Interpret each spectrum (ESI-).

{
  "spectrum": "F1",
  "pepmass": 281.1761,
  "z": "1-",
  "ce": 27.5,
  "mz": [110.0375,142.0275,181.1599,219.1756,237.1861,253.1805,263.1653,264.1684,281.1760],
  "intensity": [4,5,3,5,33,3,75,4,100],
  "label": ["","","C12H21O-","C15H23O- (CH2O3 lost)","C15H25O2- (CO2 lost)","","C16H23O3- (H2O lost)","","C16H25O4- (precursor)"]
}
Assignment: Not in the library, but it fragments like 5-(4-methyl-5-oxo-2H-furan-3-yl)pentanoic acid (CC1=C(CCCCC(=O)O)COC1=O) offset by +84.0939 = +C6H12. Likely C16H26O4, observed as [M-H]-. The formula is firmer than the structure. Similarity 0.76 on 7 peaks.

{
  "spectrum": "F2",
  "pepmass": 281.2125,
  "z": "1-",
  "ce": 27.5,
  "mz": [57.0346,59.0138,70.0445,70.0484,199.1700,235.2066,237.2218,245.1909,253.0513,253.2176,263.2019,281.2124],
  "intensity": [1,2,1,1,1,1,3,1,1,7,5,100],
  "label": ["C3H5O-","C2H3O2-","","","C12H23O2- (C5H6O lost)","C16H27O- (CH2O2 lost)","","C17H25O- (2 H2O lost)","","C16H29O2- (CO lost)","C17H27O2- (H2O lost)","C17H29O3- (precursor)"]
}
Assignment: Ion formula C17H29O3-; adduct and structure open.

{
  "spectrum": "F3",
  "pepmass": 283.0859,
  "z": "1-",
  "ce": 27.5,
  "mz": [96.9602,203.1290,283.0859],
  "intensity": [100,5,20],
  "label": ["HO4S-","C10H19O4- (SO3 lost)","C10H19O7S- (precursor)"]
}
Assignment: Ion C10H19O7S-, likely [M-H]- of C10H20O7S; structure open.

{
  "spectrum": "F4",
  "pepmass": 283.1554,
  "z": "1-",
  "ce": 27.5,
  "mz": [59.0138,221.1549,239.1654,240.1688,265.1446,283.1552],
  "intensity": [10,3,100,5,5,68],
  "label": ["C2H3O2-","","C14H23O3- (CO2 lost)","","C15H21O4- (H2O lost)","C15H23O5- (precursor)"]
}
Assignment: Ion C15H23O5-, likely [M-H]- of C15H24O5; structure open.
Possible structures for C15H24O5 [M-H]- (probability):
Dayaolingzhilactone A, CC1=C(C)C(O)(CCCCCCCCC(=O)O)OC1=O: 0.29
CC1CCC2(C(C)C(=O)O)OC2C(C)C1CCC(=O)O: 0.17
not listed: 0.54

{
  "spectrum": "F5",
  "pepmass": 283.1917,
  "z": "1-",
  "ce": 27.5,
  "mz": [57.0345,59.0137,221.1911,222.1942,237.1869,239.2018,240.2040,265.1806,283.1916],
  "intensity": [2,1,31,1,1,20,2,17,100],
  "label": ["C3H5O-","C2H3O2-","C15H25O- (CH2O3 lost)","","","C15H27O2- (CO2 lost)","","C16H25O3- (H2O lost)","C16H27O4- (precursor)"]
}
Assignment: Ion formula C16H27O4-; adduct and structure open. Class: Fatty Acyls.

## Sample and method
Species named by the depositors: Ilex latifolia
Instrument: Q Exactive
Data set: Reference metabolome of Ilex latifolia, several tissues, redundant spectra removed
